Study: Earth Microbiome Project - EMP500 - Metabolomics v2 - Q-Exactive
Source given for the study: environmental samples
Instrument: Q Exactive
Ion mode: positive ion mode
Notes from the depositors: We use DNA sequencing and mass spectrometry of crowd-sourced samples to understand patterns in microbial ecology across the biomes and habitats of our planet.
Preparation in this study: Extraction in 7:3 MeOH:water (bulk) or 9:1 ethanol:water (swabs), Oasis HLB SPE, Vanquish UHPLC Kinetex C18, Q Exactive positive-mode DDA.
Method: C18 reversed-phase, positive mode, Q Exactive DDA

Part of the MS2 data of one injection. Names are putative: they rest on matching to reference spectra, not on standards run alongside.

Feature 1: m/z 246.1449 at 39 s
{84.081, 1.00} "C5H10N+"
{147.113, 0.47} "C6H15N2O2+"
{166.086, 0.47} "C9H12NO2+"
{129.102, 0.44} "C6H13N2O+"
{212.091, 0.42}
{72.081, 0.35} "C4H10N+"
{187.107, 0.34} "C8H15N2O3+"
{141.102, 0.34} "C7H13N2O+"
{86.096, 0.29} "C5H12N+"
{87.055, 0.28} "C3H7N2O+"
{217.072, 0.27}
{130.086, 0.27} "C6H12NO2+"
{187.050, 0.24}
{175.119, 0.24}
Annotation: Likely formula C10H19N3O4 ([M+H]+, ion C10H20N3O4+). Class: Carboxylic acids and derivatives.
Chance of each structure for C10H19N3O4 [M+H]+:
- Asparaginyl-Isoleucine, CCC(C)C(NC(=O)C(N)CC(N)=O)C(=O)O 10%
- Asn-Leu, CC(C)CC(NC(=O)C(N)CC(N)=O)C(=O)O 5%
- none of these 85%

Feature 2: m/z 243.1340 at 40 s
{86.096, 1.00} "C5H12N+"
{84.044, 0.66} "C4H6NO+"
{132.102, 0.58} "C6H14NO2+"
{197.128, 0.48} "C10H17N2O2+"
{129.066, 0.09} "C5H9N2O2+"
{243.133, 0.08} "C11H19N2O4+ (precursor)"
{141.066, 0.06}
{225.123, 0.02} "C11H17N2O3+"
Annotation: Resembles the [M+H]+ spectrum of Pyroglutamylvaline (CC(C)C(NC(=O)C1CCC(=O)N1)C(=O)O, m/z 229.1183); the precursor differs by +CH2. That gives C11H18N2O4 ([M+H]+). Suggests one more CH2 (methylated form or homolog). The formula is firmer than the structure.

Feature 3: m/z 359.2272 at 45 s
{86.097, 1.00} "C5H12N+"
{199.180, 0.39} "C11H23N2O+"
{72.081, 0.20} "C4H10N+"
{133.061, 0.17} "C4H9N2O3+"
{227.175, 0.14} "C12H23N2O2+"
{185.165, 0.13} "C10H21N2O+"
{70.066, 0.08} "C4H8N+"
{175.119, 0.06} "C6H15N4O2+"
{213.160, 0.06} "C11H21N2O2+"
{147.113, 0.06} "C6H15N2O2+"
{129.102, 0.05} "C6H13N2O+"
{171.113, 0.05} "C8H15N2O2+"
{147.077, 0.04} "C5H11N2O3+"
{189.123, 0.04} "C8H17N2O3+"
Annotation: Likely formula C16H30N4O5 ([M+H]+, ion C16H31N4O5+). Class: Polypeptides.

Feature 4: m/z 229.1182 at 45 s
{116.071, 1.00} "C5H10NO2+"
{86.097, 0.75} "C5H12N+"
{70.065, 0.14} "C4H8N+"
{72.081, 0.05} "C4H10N+"
{183.113, 0.05} "C9H15N2O2+"
{84.044, 0.05} "C4H6NO+"
{69.070, 0.04} "C5H9+"
{118.086, 0.03}
Annotation: Likely formula C10H16N2O4 ([M+H]+, ion C10H17N2O4+). Class: Carboxylic acids and derivatives.
Chance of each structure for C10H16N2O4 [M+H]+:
- Pyroglutamylvaline, CC(C)C(NC(=O)C1CCC(=O)N1)C(=O)O 24%
- Hydroxyprolyl-Proline, O=C(O)C1CCCN1C(=O)C1CC(O)CN1 3%
- CC(C)C(N)C(=O)N1C(=O)CCC1C(=O)O 3%
- none of these 70%

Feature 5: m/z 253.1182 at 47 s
{166.086, 1.00} "C9H12NO2+"
{120.081, 0.86} "C8H10N+ phenylalanine immonium"
{60.045, 0.64} "C2H6NO+"
{207.113, 0.24} "C11H15N2O2+"
{253.117, 0.11} "C12H17N2O4+ (precursor)"
{110.071, 0.05}
{162.091, 0.05} "C10H12NO+"
{235.108, 0.04} "C12H15N2O3+"
{87.055, 0.04} "C3H7N2O+"
{70.065, 0.04} "C4H8N+"
{144.081, 0.03} "C10H10N+"
{156.077, 0.03}
{86.096, 0.02} "C5H12N+"
{149.059, 0.02} "C9H9O2+"
Annotation: C12H16N2O4, seen as [M+H]+. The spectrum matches Ser-phe, NC(CO)C(=O)NC(Cc1ccccc1)C(=O)O (MSI level 2).

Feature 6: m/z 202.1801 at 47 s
{202.180, 1.00} "C11H24NO2+ (precursor)"
{102.091, 0.44} "C5H12NO+"
{62.060, 0.18} "C2H8NO+"
{86.096, 0.08}
{87.100, 0.04}
{88.039, 0.03}
{85.065, 0.03} "C5H9O+"
{100.039, 0.03}
{156.102, 0.03}
{70.065, 0.03}
{84.081, 0.03} "C5H10N+"
{144.102, 0.02}
{146.117, 0.02} "C7H16NO2+"
{123.117, 0.02} "C9H15+"
Annotation: Level 3: C11H23NO2 | [M+H]+ | 4-Hydroxy-1-(2-hydroxyethyl)-2,2,6,6-tetramethylpiperidine or isomer | CC1(C)CC(O)CC(C)(C)N1CCO

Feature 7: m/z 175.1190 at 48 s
{70.065, 1.00} "C4H8N+"
{175.119, 0.77} "C6H15N4O2+ (precursor)"
{60.056, 0.70}
{116.071, 0.63} "C5H10NO2+"
{158.093, 0.23} "C6H12N3O2+"
{130.097, 0.20} "C5H12N3O+"
{72.081, 0.10} "C4H10N+"
{112.087, 0.09} "C5H10N3+"
{157.108, 0.05} "C6H13N4O+"
{71.069, 0.05}
{91.054, 0.04}
{115.058, 0.03}
{72.053, 0.02}
Annotation: Arginine, C6H14N4O2, [M+H]+, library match (level 2). SMILES NC(N)=NCCCC(N)C(=O)O

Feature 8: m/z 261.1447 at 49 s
{86.097, 1.00} "C5H12N+"
{132.102, 0.45} "C6H14NO2+"
{84.045, 0.39} "C4H6NO+"
{197.128, 0.20}
{243.134, 0.14} "C11H19N2O4+"
{130.050, 0.10} "C5H8NO3+"
{129.102, 0.10}
{198.113, 0.09} "C10H16NO3+"
{167.081, 0.08}
{120.081, 0.07}
{84.081, 0.06}
{102.055, 0.06} "C4H8NO2+"
{130.086, 0.06}
{244.119, 0.06} "C11H18NO5+"
Annotation: [M+H]+ of C11H20N2O5. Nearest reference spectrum gamma-Glutamylleucine, CC(C)CC(NC(=O)CCC(N)C(=O)O)C(=O)O; the fit is partial, so an isomer is as likely. Belongs to Organic acids and derivatives / Carboxylic acids and derivatives.

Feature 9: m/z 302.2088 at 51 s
{102.091, 1.00} "C5H12NO+"
{86.097, 0.51} "C5H12N+"
{185.165, 0.33} "C10H21N2O+"
{123.117, 0.27} "C9H15+"
{72.081, 0.26} "C4H10N+"
{213.160, 0.11} "C11H21N2O2+"
{81.070, 0.07} "C6H9+"
{62.060, 0.06} "C2H8NO+"
{128.107, 0.04} "C7H14NO+"
{189.123, 0.04}
{203.139, 0.04}
{84.081, 0.03}
Annotation: Likely formula C14H27N3O4 ([M+H]+, ion C14H28N3O4+). Class: Polypeptides.

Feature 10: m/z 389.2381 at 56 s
{86.097, 1.00} "C5H12N+"
{185.165, 0.62} "C10H21N2O+"
{72.081, 0.50} "C4H10N+"
{177.087, 0.26} "C6H13N2O4+"
{213.159, 0.23} "C11H21N2O2+"
{129.102, 0.13} "C6H13N2O+"
{201.123, 0.11} "C9H17N2O3+"
{60.045, 0.09} "C2H6NO+"
{159.076, 0.09} "C6H11N2O3+"
{199.180, 0.06} "C11H23N2O+"
{102.055, 0.06} "C4H8NO2+"
{175.119, 0.06} "C6H15N4O2+"
{240.098, 0.05}
{84.045, 0.05} "C4H6NO+"
Annotation: Likely formula C17H32N4O6 ([M+H]+, ion C17H33N4O6+). Class: Polypeptides.

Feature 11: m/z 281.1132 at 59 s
{120.081, 1.00} "C8H10N+ phenylalanine immonium"
{166.086, 0.72} "C9H12NO2+"
{200.070, 0.35} "C12H10NO2+"
{88.039, 0.34} "C3H6NO2+"
{175.087, 0.27} "C10H11N2O+"
{235.108, 0.22} "C12H15N2O3+"
{246.076, 0.18} "C13H12NO4+"
{221.092, 0.13} "C11H13N2O3+"
{91.054, 0.08} "C7H7+ benzyl/tropylium"
{172.076, 0.06} "C11H10NO+"
{131.049, 0.06} "C9H7O+"
{217.097, 0.05} "C12H13N2O2+"
{281.111, 0.05} "C13H17N2O5+ (precursor)"
{130.065, 0.04} "C9H8N+"
Annotation: [M+H]+ of Asp-Phe (C13H16N2O5); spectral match. C(Cc1ccccc1)(N=C(O)C(N)CC(=O)O)C(=O)O

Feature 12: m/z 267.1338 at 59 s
{74.060, 1.00} "C3H8NO+"
{166.086, 0.55} "C9H12NO2+"
{120.081, 0.41} "C8H10N+ phenylalanine immonium"
{267.134, 0.11} "C13H19N2O4+ (precursor)"
{56.050, 0.10} "C3H6N+"
{221.129, 0.07} "C12H17N2O2+"
{249.123, 0.04} "C13H17N2O3+"
{84.045, 0.03} "C4H6NO+"
{58.066, 0.03} "C3H8N+"
{203.118, 0.02} "C12H15N2O+"
{101.071, 0.02} "C4H9N2O+"
Annotation: H-Thr-Phe-OH, C13H18N2O4, [M+H]+, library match (level 2). SMILES CC(O)C(N)C(=O)NC(Cc1ccccc1)C(=O)O

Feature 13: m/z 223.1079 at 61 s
{120.081, 1.00} "C8H10N+"
{166.086, 0.47} "C9H12NO2+"
{177.102, 0.16} "C10H13N2O+"
{86.097, 0.10} "C5H12N+"
{70.065, 0.08} "C4H8N+"
{175.119, 0.03}
{223.109, 0.03} "C11H15N2O3+ (precursor)"
{84.081, 0.03}
{60.056, 0.03}
{129.102, 0.03}
{110.071, 0.03}
{178.134, 0.02}
Annotation: Glycyl-phenylalanine, NCC(=O)NC(Cc1ccccc1)C(=O)O or a close isomer (C11H14N2O3, [M+H]+). Class: Carboxylic acids and derivatives.
Chance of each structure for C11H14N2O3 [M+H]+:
- Glycyl-phenylalanine, NCC(=O)NC(Cc1ccccc1)C(=O)O 92%
- none of these 8%

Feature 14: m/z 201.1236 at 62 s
{86.097, 1.00} "C5H12N+"
{175.119, 0.19}
{70.065, 0.14} "C4H8N+"
{173.128, 0.14} "C8H17N2O2+"
{72.081, 0.12} "C4H10N+"
{156.101, 0.10} "C8H14NO2+"
{141.102, 0.07} "C7H13N2O+"
{89.042, 0.06}
{69.070, 0.06} "C5H9+"
{116.071, 0.06} "C5H10NO2+"
{74.060, 0.06} "C3H8NO+"
{158.092, 0.06}
{138.091, 0.05} "C8H12NO+"
{60.056, 0.05}
Annotation: Composition C9H17N2O3+; not identified further.
Chance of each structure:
- isoleucylserine, CCC(C)C(N)C(=O)NC(CO)C(=O)O as [M+H-H2O]+ 6%
- CC(C)CC1N=C(O)C(CO)N=C1O as [M+H]+ 5%
- Leu-Ser, CC(C)CC(N)C(=O)NC(CO)C(=O)O as [M+H-H2O]+ 4%
- none of these 85%

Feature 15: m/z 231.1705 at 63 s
{86.097, 1.00} "C5H12N+"
{72.081, 0.62} "C4H10N+"
{118.075, 0.13}
{116.071, 0.13} "C5H10NO2+"
{117.074, 0.12}
{70.065, 0.09} "C4H8N+"
{87.100, 0.07}
{120.081, 0.07} "C8H10N+"
{231.172, 0.05} "C11H23N2O3+ (precursor)"
{132.102, 0.03}
{55.055, 0.03}
{185.165, 0.03}
{84.045, 0.03}
{186.091, 0.02}
Annotation: Likely formula C11H22N2O3 ([M+H]+, ion C11H23N2O3+).

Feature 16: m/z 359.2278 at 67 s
{86.097, 1.00} "C5H12N+"
{185.165, 0.30} "C10H21N2O+"
{199.180, 0.29} "C11H23N2O+"
{133.061, 0.19} "C4H9N2O3+"
{72.081, 0.16} "C4H10N+"
{175.119, 0.10} "C6H15N4O2+"
{213.160, 0.10} "C11H21N2O2+"
{70.066, 0.09} "C4H8N+"
{227.176, 0.08} "C12H23N2O2+"
{116.071, 0.05} "C5H10NO2+"
{129.102, 0.04}
{246.145, 0.04}
{147.113, 0.03}
{84.081, 0.03}
Annotation: Likely formula C16H30N4O5 ([M+H]+, ion C16H31N4O5+). Class: Polypeptides.

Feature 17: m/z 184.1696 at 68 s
{128.107, 1.00} "C7H14NO+"
{72.045, 0.23} "C3H6NO+"
{184.169, 0.11} "C11H22NO+ (precursor)"
{102.091, 0.09} "C5H12NO+"
{85.065, 0.03}
{84.081, 0.03}
{93.070, 0.02}
{110.071, 0.02}
Annotation: Likely formula C11H21NO ([M+H]+, ion C11H22NO+).

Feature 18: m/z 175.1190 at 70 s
{70.065, 1.00} "C4H8N+"
{175.119, 0.83} "C6H15N4O2+ (precursor)"
{116.071, 0.68} "C5H10NO2+"
{60.056, 0.66}
{130.098, 0.25} "C5H12N3O+"
{158.092, 0.23} "C6H12N3O2+"
{72.081, 0.14} "C4H10N+"
{101.116, 0.14}
{112.087, 0.09} "C5H10N3+"
{100.112, 0.06}
{71.069, 0.05}
{157.109, 0.04} "C6H13N4O+"
{91.054, 0.03}
{84.081, 0.03}
Annotation: [M+H]+ of Arginine (C6H14N4O2); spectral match. NC(N)=NCCCC(N)C(=O)O

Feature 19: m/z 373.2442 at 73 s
{86.097, 1.00} "C5H12N+"
{147.076, 0.90} "C5H11N2O3+"
{130.050, 0.49} "C5H8NO3+"
{199.180, 0.31} "C11H23N2O+"
{72.081, 0.21} "C4H10N+"
{185.165, 0.19} "C10H21N2O+"
{260.160, 0.12} "C11H22N3O4+"
{213.160, 0.08} "C11H21N2O2+"
{84.044, 0.08} "C4H6NO+"
{227.176, 0.07} "C12H23N2O2+"
{161.092, 0.06} "C6H13N2O3+"
{101.071, 0.05} "C4H9N2O+"
{175.119, 0.05} "C6H15N4O2+"
{187.108, 0.04}
Annotation: Likely formula C17H32N4O5 ([M+H]+, ion C17H33N4O5+).

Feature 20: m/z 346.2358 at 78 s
{86.097, 1.00} "C5H12N+"
{199.180, 0.39} "C11H23N2O+"
{72.081, 0.24} "C4H10N+"
{227.175, 0.13} "C12H23N2O2+"
{146.118, 0.12} "C7H16NO2+"
{201.124, 0.11} "C9H17N2O3+"
{229.118, 0.10} "C10H17N2O4+"
{102.091, 0.06} "C5H12NO+"
{183.113, 0.05} "C9H15N2O2+"
{129.102, 0.04} "C6H13N2O+"
{123.117, 0.04}
{102.055, 0.03}
{233.149, 0.03}
{120.081, 0.03}
Annotation: Likely formula C16H31N3O5 ([M+H]+, ion C16H32N3O5+).
